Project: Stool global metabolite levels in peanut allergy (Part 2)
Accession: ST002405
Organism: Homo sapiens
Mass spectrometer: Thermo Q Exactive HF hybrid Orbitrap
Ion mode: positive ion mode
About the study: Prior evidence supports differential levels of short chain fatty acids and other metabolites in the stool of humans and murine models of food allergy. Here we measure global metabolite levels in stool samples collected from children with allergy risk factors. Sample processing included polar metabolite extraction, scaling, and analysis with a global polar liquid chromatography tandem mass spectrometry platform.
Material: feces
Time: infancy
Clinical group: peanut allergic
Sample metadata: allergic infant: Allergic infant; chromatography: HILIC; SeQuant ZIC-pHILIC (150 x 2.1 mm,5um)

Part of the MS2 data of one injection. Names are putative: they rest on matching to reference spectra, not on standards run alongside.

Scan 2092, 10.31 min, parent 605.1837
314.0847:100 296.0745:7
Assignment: Composition C22H34N2NaO16+; not identified further.
Assigned peaks: m/z 296.0745 C11H15NNaO7+; m/z 314.0847 C11H17NNaO8+

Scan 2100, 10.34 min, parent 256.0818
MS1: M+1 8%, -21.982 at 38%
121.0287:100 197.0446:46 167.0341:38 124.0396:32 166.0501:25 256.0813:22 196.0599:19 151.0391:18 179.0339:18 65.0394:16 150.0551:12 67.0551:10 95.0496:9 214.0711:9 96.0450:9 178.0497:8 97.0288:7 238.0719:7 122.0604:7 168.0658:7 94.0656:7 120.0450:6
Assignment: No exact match. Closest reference: N-acetylneuraminate, CC(O)=NC1C(O)CC(O)(C(=O)O)OC1C(O)C(O)CO ([M+H-2H2O]+ 274.0921), shifted by -18.0106 (-H2O). That gives C11H14NO6+. The formula is firmer than the structure.
Assigned peaks: m/z 95.0496 C6H7O+ (loss of C5H7NO5); m/z 96.0450 C5H6NO+ (loss of C6H8O5); m/z 97.0288 C5H5O2+ (loss of C6H9NO4); m/z 120.0450 C7H6NO+ (loss of C4H8O5); m/z 121.0287 C7H5O2+ (loss of C4H9NO4); m/z 122.0604 C7H8NO+ (loss of C4H6O5); m/z 124.0396 C6H6NO2+ (loss of C5H8O4); m/z 150.0551 C8H8NO2+ (loss of C3H6O4); m/z 151.0391 C8H7O3+ (loss of C3H7NO3); m/z 166.0501 C8H8NO3+ (loss of C3H6O3); m/z 167.0341 C8H7O4+ (loss of C3H7NO2); m/z 168.0658 C8H10NO3+ (loss of C3H4O3); m/z 178.0497 C9H8NO3+ (loss of C2H6O3); m/z 179.0339 C9H7O4+ (loss of C2H7NO2); m/z 196.0599 C9H10NO4+ (loss of C2H4O2); m/z 197.0446 C9H9O5+ (loss of C2H5NO); m/z 214.0711 C9H12NO5+ (loss of C2H2O); m/z 238.0719 C11H12NO5+ (loss of H2O); m/z 256.0813 C11H14NO6+ (precursor)

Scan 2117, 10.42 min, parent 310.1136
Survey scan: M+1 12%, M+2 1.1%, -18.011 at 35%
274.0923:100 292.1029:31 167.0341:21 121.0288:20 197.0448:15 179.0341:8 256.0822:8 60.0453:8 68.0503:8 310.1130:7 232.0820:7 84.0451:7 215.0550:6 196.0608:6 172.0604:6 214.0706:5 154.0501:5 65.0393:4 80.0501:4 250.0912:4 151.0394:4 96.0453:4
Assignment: Putatively N-acetylneuraminate (C11H19NO9, [M+H]+): C(C)(O)=NC1C(O)CC(O)(C(=O)O)OC1C(O)C(O)CO The spectrum does not separate it from Aceneuramic acid (CC(=O)NC(C(O)CC(=O)C(=O)O)C(O)C(O)C(O)CO). (Organic oxygen compounds / Organooxygen compounds).
Assigned peaks: m/z 60.0453 C2H6NO+; m/z 65.0393 C5H5+; m/z 68.0503 C4H6N+; m/z 80.0501 C5H6N+; m/z 84.0451 C4H6NO+; m/z 96.0453 C5H6NO+; m/z 121.0288 C7H5O2+ (loss of C4H15NO7); m/z 151.0394 C8H7O3+ (loss of C3H13NO6); m/z 154.0501 C7H8NO3+ (loss of C4H12O6); m/z 167.0341 C8H7O4+ (loss of C3H13NO5); m/z 172.0604 C7H10NO4+ (loss of C4H10O5); m/z 179.0341 C9H7O4+ (loss of C2H13NO5); m/z 196.0608 C9H10NO4+ (loss of C2H10O5); m/z 197.0448 C9H9O5+ (loss of C2H11NO4); m/z 214.0706 C9H12NO5+ (loss of C2H8O4); m/z 215.0550 C9H11O6+ (loss of C2H9NO3); m/z 232.0820 C9H14NO6+ (loss of C2H6O3); m/z 250.0912 C9H16NO7+ (loss of C2H4O2); m/z 256.0822 C11H14NO6+ (loss of 3 H2O); m/z 274.0923 C11H16NO7+ (loss of 2 H2O); m/z 292.1029 C11H18NO8+ (loss of H2O); m/z 310.1130 C11H20NO9+ (precursor)

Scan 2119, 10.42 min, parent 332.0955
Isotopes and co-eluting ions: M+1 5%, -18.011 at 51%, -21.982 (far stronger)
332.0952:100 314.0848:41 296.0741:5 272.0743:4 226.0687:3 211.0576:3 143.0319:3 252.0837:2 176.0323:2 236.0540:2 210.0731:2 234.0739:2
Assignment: [M+Na]+, C11H19NO9, O=C(O)C1(O)CC(O)C(N=C(C)O)C(C(O)C(O)CO)O1, N-acetylneuraminate [level 2]. Compound class: Organic oxygen compounds > Organooxygen compounds.
Assigned peaks: m/z 143.0319 C4H8NaO4+ (loss of C7H11NO5); m/z 210.0731 C8H13NNaO4+ (loss of C3H6O5); m/z 211.0576 C8H12NaO5+ (loss of C3H7NO4); m/z 226.0687 C8H13NNaO5+ (loss of C3H6O4); m/z 252.0837 C10H15NNaO5+ (loss of CH4O4); m/z 272.0743 C9H15NNaO7+ (loss of C2H4O2); m/z 314.0848 C11H17NNaO8+ (loss of H2O); m/z 332.0952 C11H19NNaO9+ (precursor)

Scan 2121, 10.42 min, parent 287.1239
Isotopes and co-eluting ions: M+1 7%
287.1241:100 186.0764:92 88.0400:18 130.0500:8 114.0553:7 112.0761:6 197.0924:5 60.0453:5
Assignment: Composition C12H19N2O6+; not identified further. Class: Carboxylic acids and derivatives.
Assigned peaks: m/z 60.0453 C2H6NO+; m/z 88.0400 C3H6NO2+ (loss of C9H13NO4); m/z 112.0761 C6H10NO+ (loss of C6H9NO5); m/z 114.0553 C5H8NO2+ (loss of C7H11NO4); m/z 130.0500 C5H8NO3+ (loss of C7H11NO3); m/z 186.0764 C8H12NO4+ (loss of C4H7NO2); m/z 197.0924 C9H13N2O3+ (loss of C3H6O3); m/z 287.1241 C12H19N2O6+ (precursor)
Possible structures (probability): Deoxymugineic acid (DMA), O=C(O)C(O)CCNC(CCN1CCC1C(=O)O)C(=O)O as [M+H-H2O]+ 20%; O=C(O)C1CCN1CCC(C(=O)O)N1CCC1C(=O)O as [M+H]+ (in silico) 15%; not listed 65%

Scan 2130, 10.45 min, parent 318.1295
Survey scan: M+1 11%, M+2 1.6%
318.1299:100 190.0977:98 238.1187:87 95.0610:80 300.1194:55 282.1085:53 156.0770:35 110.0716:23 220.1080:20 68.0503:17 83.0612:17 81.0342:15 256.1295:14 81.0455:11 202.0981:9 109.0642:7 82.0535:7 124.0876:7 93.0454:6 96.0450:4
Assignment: Ion C12H20N3O7+, likely [M+H]+ of C12H19N3O7; structure open. Class: Carboxylic acids and derivatives.
Assigned peaks: m/z 68.0503 C4H6N+; m/z 81.0342 C5H5O+; m/z 81.0455 C4H5N2+; m/z 83.0612 C4H7N2+; m/z 93.0454 C5H5N2+; m/z 95.0610 C5H7N2+; m/z 96.0450 C5H6NO+; m/z 109.0642 C7H9O+; m/z 110.0716 C5H8N3+; m/z 124.0876 C6H10N3+ (loss of C6H10O7); m/z 156.0770 C6H10N3O2+ (loss of C6H10O5); m/z 190.0977 C10H12N3O+ (loss of C2H8O6); m/z 202.0981 C11H12N3O+ (loss of CH8O6); m/z 220.1080 C11H14N3O2+ (loss of CH6O5); m/z 238.1187 C11H16N3O3+ (loss of CH4O4); m/z 256.1295 C11H18N3O4+ (loss of CH2O3); m/z 282.1085 C12H16N3O5+ (loss of 2 H2O); m/z 300.1194 C12H18N3O6+ (loss of H2O); m/z 318.1299 C12H20N3O7+ (precursor)
Possible structures for C12H19N3O7 [M+H]+ (probability): <small>D</small>-Fructose-<small>L</small>-histidine, O=C(O)C(Cc1cnc[nH]1)NCC(=O)C(O)C(O)C(O)CO 20%; N-(1-Deoxy-1-fructosyl)histidine, O=C(O)C(Cc1c[nH]cn1)NCC1(O)OC(CO)C(O)C1O 12%; O=C(O)C(Cc1cnc[nH]1)NCC1(O)OCC(O)C(O)C1O 5%; not listed 63%

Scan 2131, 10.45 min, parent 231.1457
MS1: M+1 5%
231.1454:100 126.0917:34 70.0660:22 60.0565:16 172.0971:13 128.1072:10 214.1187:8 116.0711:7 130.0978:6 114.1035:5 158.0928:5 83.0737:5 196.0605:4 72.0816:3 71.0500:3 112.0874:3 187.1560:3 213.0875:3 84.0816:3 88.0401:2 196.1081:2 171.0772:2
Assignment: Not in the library, but it fragments like Octopine (CC(NC(CCCN=C(N)N)C(=O)O)C(=O)O) offset by -15.9949 = -O. That gives C9H18N4O3 ([M+H]+). Treat the relationship as a lead only.
Assigned peaks: m/z 70.0660 C4H8N+ (loss of C5H11N3O3); m/z 72.0816 C4H10N+ (loss of C5H9N3O3); m/z 112.0874 C5H10N3+ (loss of C4H9NO3); m/z 114.1035 C5H12N3+ (loss of C4H7NO3); m/z 116.0711 C5H10NO2+ (loss of C4H9N3O); m/z 126.0917 C7H12NO+ (loss of C2H7N3O2); m/z 128.1072 C7H14NO+ (loss of C2H5N3O2); m/z 130.0978 C5H12N3O+ (loss of C4H7NO2); m/z 158.0928 C6H12N3O2+ (loss of C3H7NO); m/z 172.0971 C8H14NO3+ (loss of CH5N3); m/z 214.1187 C9H16N3O3+ (loss of NH3); m/z 231.1454 C9H19N4O3+ (precursor)

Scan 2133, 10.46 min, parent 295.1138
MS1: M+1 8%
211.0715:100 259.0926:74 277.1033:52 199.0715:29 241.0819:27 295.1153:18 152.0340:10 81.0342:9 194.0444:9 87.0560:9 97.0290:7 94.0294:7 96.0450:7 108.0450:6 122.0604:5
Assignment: Ion C10H19N2O8+, likely [M+H]+ of C10H18N2O8; structure open. Class: Carboxylic acids and derivatives.
Assigned peaks: m/z 81.0342 C5H5O+; m/z 87.0560 C3H7N2O+; m/z 94.0294 C5H4NO+; m/z 96.0450 C5H6NO+ (loss of C5H13NO7); m/z 97.0290 C5H5O2+ (loss of C5H14N2O6); m/z 108.0450 C6H6NO+ (loss of C4H13NO7); m/z 122.0604 C7H8NO+ (loss of C3H11NO7); m/z 152.0340 C7H6NO3+ (loss of C3H13NO5); m/z 194.0444 C9H8NO4+ (loss of CH11NO4); m/z 199.0715 C8H11N2O4+ (loss of C2H8O4); m/z 211.0715 C9H11N2O4+ (loss of CH8O4); m/z 241.0819 C10H13N2O5+ (loss of 3 H2O); m/z 259.0926 C10H15N2O6+ (loss of 2 H2O); m/z 277.1033 C10H17N2O7+ (loss of H2O); m/z 295.1153 C10H19N2O8+ (precursor)
Possible structures for C10H18N2O8 [M+H]+ (probability): Fructose-asparagine, NC(=O)CC(NCC(=O)C(O)C(O)C(O)CO)C(=O)O 15%; NC(=O)CC(NCC1(O)OCC(O)C(O)C1O)C(=O)O 4%; NC(=O)CC(NC(C=O)C(O)C(O)C(O)CO)C(=O)O (in silico) 4%; not listed 77%

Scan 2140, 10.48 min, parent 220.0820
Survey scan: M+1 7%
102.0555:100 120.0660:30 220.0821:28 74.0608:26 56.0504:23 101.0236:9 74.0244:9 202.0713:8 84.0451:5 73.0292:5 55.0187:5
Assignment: O-succinyl-homoserine, C8H13NO6, [M+H]+, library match (level 2). SMILES C(=O)(O)CCC(=O)OCCC(N)C(=O)O. (Carboxylic acids and derivatives).
Assigned peaks: m/z 55.0187 C3H3O+ (loss of C5H11NO5); m/z 56.0504 C3H6N+ (loss of C5H8O6); m/z 73.0292 C3H5O2+ (loss of C5H9NO4); m/z 74.0244 C2H4NO2+ (loss of C6H10O4); m/z 74.0608 C3H8NO+ (loss of C5H6O5); m/z 84.0451 C4H6NO+ (loss of C4H8O5); m/z 101.0236 C4H5O3+ (piece *C(=O)CCC(=O)O); m/z 102.0555 C4H8NO2+ (piece *CCC(N)C(=O)O); m/z 120.0660 C4H10NO3+ (piece *OCCC(N)C(=O)O); m/z 202.0713 C8H12NO5+ (loss of H2O); m/z 220.0821 C8H14NO6+ (precursor)

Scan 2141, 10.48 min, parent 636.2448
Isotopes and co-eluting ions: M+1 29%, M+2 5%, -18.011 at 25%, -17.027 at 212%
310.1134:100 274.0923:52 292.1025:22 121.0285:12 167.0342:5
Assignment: Composition C22H42N3O18+; not identified further. This ion alone may not settle the call.
Assigned peaks: m/z 121.0285 C7H5O2+; m/z 167.0342 C8H7O4+; m/z 274.0923 C11H16NO7+; m/z 292.1025 C11H18NO8+; m/z 310.1134 C11H20NO9+

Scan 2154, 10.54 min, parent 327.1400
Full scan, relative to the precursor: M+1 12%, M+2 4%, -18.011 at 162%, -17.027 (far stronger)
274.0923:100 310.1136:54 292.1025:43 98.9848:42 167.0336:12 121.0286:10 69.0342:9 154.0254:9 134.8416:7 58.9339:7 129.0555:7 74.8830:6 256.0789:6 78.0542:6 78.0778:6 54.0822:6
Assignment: Composition C11H23N2O9+; not identified further.
Assigned peaks: m/z 69.0342 C4H5O+; m/z 78.0542 C2H8NO2+; m/z 121.0286 C7H5O2+; m/z 129.0555 C6H9O3+ (loss of C5H14N2O6); m/z 167.0336 C8H7O4+ (loss of C3H16N2O5); m/z 274.0923 C11H16NO7+ (loss of 2 H2O + NH3); m/z 292.1025 C11H18NO8+ (loss of H2O + NH3); m/z 310.1136 C11H20NO9+ (loss of NH3)
Possible structures for C11H19NO9 [M+NH4]+ (probability): N-acetylneuraminate, CC(=O)NC1C(O)CC(O)(C(=O)O)OC1C(O)C(O)CO 14%; Aceneuramic acid, CC(=O)NC(C(O)CC(=O)C(=O)O)C(O)C(O)C(O)CO 8%; not listed 78%

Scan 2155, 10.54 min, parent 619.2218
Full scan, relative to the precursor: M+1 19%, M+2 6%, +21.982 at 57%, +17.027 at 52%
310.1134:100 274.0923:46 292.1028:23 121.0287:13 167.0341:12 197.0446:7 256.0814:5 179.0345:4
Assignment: Composition C22H39N2O18+; not identified further.
Assigned peaks: m/z 121.0287 C7H5O2+; m/z 167.0341 C8H7O4+; m/z 179.0345 C9H7O4+; m/z 197.0446 C9H9O5+; m/z 256.0814 C11H14NO6+; m/z 274.0923 C11H16NO7+; m/z 292.1028 C11H18NO8+; m/z 310.1134 C11H20NO9+

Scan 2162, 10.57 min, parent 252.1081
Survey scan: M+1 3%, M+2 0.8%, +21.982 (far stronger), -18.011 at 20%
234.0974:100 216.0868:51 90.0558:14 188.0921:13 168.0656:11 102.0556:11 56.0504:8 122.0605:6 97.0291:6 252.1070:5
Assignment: Ion C9H18NO7+, likely [M+H]+ of C9H17NO7; structure open. Class: Carboxylic acids and derivatives.
Assigned peaks: m/z 56.0504 C3H6N+ (loss of C6H12O7); m/z 90.0558 C3H8NO2+ (loss of C6H10O5); m/z 97.0291 C5H5O2+ (loss of C4H13NO5); m/z 102.0556 C4H8NO2+ (loss of C5H10O5); m/z 122.0605 C7H8NO+ (loss of C2H10O6); m/z 168.0656 C8H10NO3+ (loss of CH8O4); m/z 188.0921 C8H14NO4+ (loss of CH2O2 + H2O); m/z 216.0868 C9H14NO5+ (loss of 2 H2O); m/z 234.0974 C9H16NO6+ (loss of H2O); m/z 252.1070 C9H18NO7+ (precursor)
Possible structures for C9H17NO7 [M+H]+ (probability): N-(1-Deoxy-1-fructosyl)alanine, CC(NCC1(O)OC(CO)C(O)C1O)C(=O)O 21%; N-(1-deoxy-fructopyranos-1-yl)-alanine betaine, CC(NCC1(O)OCC(O)C(O)C1O)C(=O)O 16%; CC(NC(C=O)C(O)C(O)C(O)CO)C(=O)O 14%; CC(NCC(=O)C(O)C(O)C(O)CO)C(=O)O 4%; not listed 45%

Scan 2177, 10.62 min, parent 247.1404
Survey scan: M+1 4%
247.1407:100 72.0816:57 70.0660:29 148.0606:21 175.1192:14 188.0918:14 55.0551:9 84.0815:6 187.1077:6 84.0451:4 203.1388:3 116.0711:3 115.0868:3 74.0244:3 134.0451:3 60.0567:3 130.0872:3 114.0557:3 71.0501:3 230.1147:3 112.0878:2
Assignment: Ion C9H19N4O4+, likely [M+H]+ of C9H18N4O4; structure open. Class: Carboxylic acids and derivatives.
Assigned peaks: m/z 55.0551 C4H7+ (loss of C5H12N4O4); m/z 70.0660 C4H8N+ (loss of C5H11N3O4); m/z 71.0501 C4H7O+ (loss of C5H12N4O3); m/z 72.0816 C4H10N+ (loss of C5H9N3O4); m/z 74.0244 C2H4NO2+ (loss of C7H15N3O2); m/z 84.0451 C4H6NO+ (loss of C5H13N3O3); m/z 84.0815 C5H10N+ (loss of C4H9N3O4); m/z 112.0878 C5H10N3+ (loss of C4H9NO4); m/z 114.0557 C5H8NO2+ (loss of C4H11N3O2); m/z 115.0868 C5H11N2O+ (loss of C4H8N2O3); m/z 116.0711 C5H10NO2+ (loss of C4H9N3O2); m/z 130.0872 C6H12NO2+ (loss of C3H7N3O2); m/z 134.0451 C4H8NO4+ (loss of C5H11N3); m/z 148.0606 C5H10NO4+ (loss of C4H9N3); m/z 175.1192 C6H15N4O2+ (loss of C3H4O2); m/z 187.1077 C8H15N2O3+ (loss of CH4N2O); m/z 188.0918 C8H14NO4+ (loss of CH5N3); m/z 230.1147 C9H16N3O4+ (loss of NH3); m/z 247.1407 C9H19N4O4+ (precursor)
Possible structures for C9H18N4O4 [M+H]+ (probability): CC(O)C(=O)NC(CCCNC(=N)N)C(=O)O (in silico) 13%; not listed 87%

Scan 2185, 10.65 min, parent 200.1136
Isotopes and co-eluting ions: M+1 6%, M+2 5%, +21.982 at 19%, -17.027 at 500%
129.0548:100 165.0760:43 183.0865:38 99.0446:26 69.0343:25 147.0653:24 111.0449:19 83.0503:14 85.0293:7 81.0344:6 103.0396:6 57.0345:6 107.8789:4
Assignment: Level 3: C6H14O6 | [M+NH4]+ | Mannitol or isomer | OCC(O)C(O)C(O)C(O)CO. Class: Organic oxygen compounds > Organooxygen compounds.
Assigned peaks: m/z 57.0345 C3H5O+ (loss of C3H13NO5); m/z 69.0343 C4H5O+ (loss of C2H13NO5); m/z 81.0344 C5H5O+ (loss of CH13NO5); m/z 83.0503 C5H7O+ (loss of CH11NO5); m/z 85.0293 C4H5O2+ (loss of C2H13NO4); m/z 99.0446 C5H7O2+ (loss of CH11NO4); m/z 103.0396 C4H7O3+ (loss of C2H11NO3); m/z 111.0449 C6H7O2+ (loss of H11NO4); m/z 129.0548 C6H9O3+ (loss of H9NO3); m/z 147.0653 C6H11O4+ (loss of 2 H2O + NH3); m/z 165.0760 C6H13O5+ (loss of H2O + NH3); m/z 183.0865 C6H15O6+ (loss of NH3)

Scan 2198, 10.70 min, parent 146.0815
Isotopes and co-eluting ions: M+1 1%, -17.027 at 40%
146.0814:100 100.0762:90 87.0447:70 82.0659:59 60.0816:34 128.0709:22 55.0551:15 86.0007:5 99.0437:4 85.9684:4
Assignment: Ion C6H12NO3+, likely [M+H]+ of C6H11NO3; structure open. Class: Carboxylic acids and derivatives.
Assigned peaks: m/z 55.0551 C4H7+ (loss of C2H5NO3); m/z 60.0816 C3H10N+ (loss of C3H2O3); m/z 82.0659 C5H8N+ (loss of CH2O2 + H2O); m/z 87.0447 C4H7O2+ (loss of C2H5NO); m/z 99.0437 C5H7O2+ (loss of CH5NO); m/z 100.0762 C5H10NO+ (loss of CH2O2); m/z 128.0709 C6H10NO2+ (loss of H2O); m/z 146.0814 C6H12NO3+ (precursor)
Possible structures for C6H11NO3 [M+H]+ (probability): O=C(O)C1CCC(O)CN1 10%; O=C(O)C1CC(O)CCN1 7%; not listed 83%

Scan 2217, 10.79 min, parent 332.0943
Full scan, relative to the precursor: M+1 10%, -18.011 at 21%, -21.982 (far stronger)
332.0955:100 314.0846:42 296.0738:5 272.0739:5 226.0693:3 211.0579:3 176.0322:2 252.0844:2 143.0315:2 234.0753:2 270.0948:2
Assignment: Putatively N-acetylneuraminate (C11H19NO9, [M+Na]+): CC(O)=NC1C(O)CC(O)(C(=O)O)OC1C(O)C(O)CO. Class: Organic oxygen compounds / Organooxygen compounds.
Assigned peaks: m/z 143.0315 C4H8NaO4+ (loss of C7H11NO5); m/z 211.0579 C8H12NaO5+ (loss of C3H7NO4); m/z 226.0693 C8H13NNaO5+ (loss of C3H6O4); m/z 252.0844 C10H15NNaO5+ (loss of CH4O4); m/z 270.0948 C10H17NNaO6+ (loss of CH2O3); m/z 272.0739 C9H15NNaO7+ (loss of C2H4O2); m/z 314.0846 C11H17NNaO8+ (loss of H2O); m/z 332.0955 C11H19NNaO9+ (precursor)

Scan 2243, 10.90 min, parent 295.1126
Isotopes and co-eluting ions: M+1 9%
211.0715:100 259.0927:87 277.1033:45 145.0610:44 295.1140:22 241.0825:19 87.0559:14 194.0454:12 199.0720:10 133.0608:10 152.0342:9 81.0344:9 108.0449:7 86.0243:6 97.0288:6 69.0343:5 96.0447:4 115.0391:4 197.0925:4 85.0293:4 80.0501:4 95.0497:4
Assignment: Ion C10H19N2O8+, likely [M+H]+ of C10H18N2O8; structure open. Class: Carboxylic acids and derivatives.
Assigned peaks: m/z 69.0343 C4H5O+; m/z 80.0501 C5H6N+; m/z 81.0344 C5H5O+; m/z 85.0293 C4H5O2+; m/z 86.0243 C3H4NO2+; m/z 87.0559 C3H7N2O+; m/z 95.0497 C6H7O+; m/z 96.0447 C5H6NO+ (loss of C5H13NO7); m/z 97.0288 C5H5O2+ (loss of C5H14N2O6); m/z 108.0449 C6H6NO+ (loss of C4H13NO7); m/z 115.0391 C5H7O3+ (loss of C5H12N2O5); m/z 133.0608 C4H9N2O3+ (loss of C6H10O5); m/z 145.0610 C5H9N2O3+ (loss of C5H10O5); m/z 152.0342 C7H6NO3+ (loss of C3H13NO5); m/z 194.0454 C9H8NO4+ (loss of CH11NO4); m/z 197.0925 C9H13N2O3+ (loss of CH6O5); m/z 199.0720 C8H11N2O4+ (loss of C2H8O4); m/z 211.0715 C9H11N2O4+ (loss of CH8O4); m/z 241.0825 C10H13N2O5+ (loss of 3 H2O); m/z 259.0927 C10H15N2O6+ (loss of 2 H2O); m/z 277.1033 C10H17N2O7+ (loss of H2O); m/z 295.1140 C10H19N2O8+ (precursor)
Possible structures for C10H18N2O8 [M+H]+ (probability): Fructose-asparagine, NC(=O)CC(NCC(=O)C(O)C(O)C(O)CO)C(=O)O 25%; NC(=O)CC(NCC1(O)OCC(O)C(O)C1O)C(=O)O 4%; NC(=O)CC(NC(C=O)C(O)C(O)C(O)CO)C(=O)O (in silico) 4%; not listed 67%

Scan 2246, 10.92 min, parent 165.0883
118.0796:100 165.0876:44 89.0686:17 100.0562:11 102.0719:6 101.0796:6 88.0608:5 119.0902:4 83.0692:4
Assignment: No confident match or formula.

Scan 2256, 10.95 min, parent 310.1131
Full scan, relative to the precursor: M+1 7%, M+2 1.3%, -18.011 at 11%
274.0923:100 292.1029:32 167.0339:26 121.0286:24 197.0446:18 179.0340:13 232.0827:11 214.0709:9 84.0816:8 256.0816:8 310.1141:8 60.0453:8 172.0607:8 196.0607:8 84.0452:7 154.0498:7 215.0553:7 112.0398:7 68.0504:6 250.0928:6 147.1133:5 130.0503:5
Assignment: C11H19NO9, seen as [M+H]+. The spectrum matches N-acetylneuraminate, CC(O)=NC1C(O)CC(O)(C(=O)O)OC1C(O)C(O)CO (MSI level 2). Could also be Aceneuramic acid (CC(=O)NC(C(O)CC(=O)C(=O)O)C(O)C(O)C(O)CO). Class: Organic oxygen compounds / Organooxygen compounds.
Assigned peaks: m/z 60.0453 C2H6NO+; m/z 68.0504 C4H6N+; m/z 84.0452 C4H6NO+; m/z 112.0398 C5H6NO2+ (loss of C6H14O7); m/z 121.0286 C7H5O2+ (loss of C4H15NO7); m/z 130.0503 C5H8NO3+ (loss of C6H12O6); m/z 154.0498 C7H8NO3+ (loss of C4H12O6); m/z 167.0339 C8H7O4+ (loss of C3H13NO5); m/z 172.0607 C7H10NO4+ (loss of C4H10O5); m/z 179.0340 C9H7O4+ (loss of C2H13NO5); m/z 196.0607 C9H10NO4+ (loss of C2H10O5); m/z 197.0446 C9H9O5+ (loss of C2H11NO4); m/z 214.0709 C9H12NO5+ (loss of C2H8O4); m/z 215.0553 C9H11O6+ (loss of C2H9NO3); m/z 232.0827 C9H14NO6+ (loss of C2H6O3); m/z 250.0928 C9H16NO7+ (loss of C2H4O2); m/z 256.0816 C11H14NO6+ (loss of 3 H2O); m/z 274.0923 C11H16NO7+ (loss of 2 H2O); m/z 292.1029 C11H18NO8+ (loss of H2O); m/z 310.1141 C11H20NO9+ (precursor)
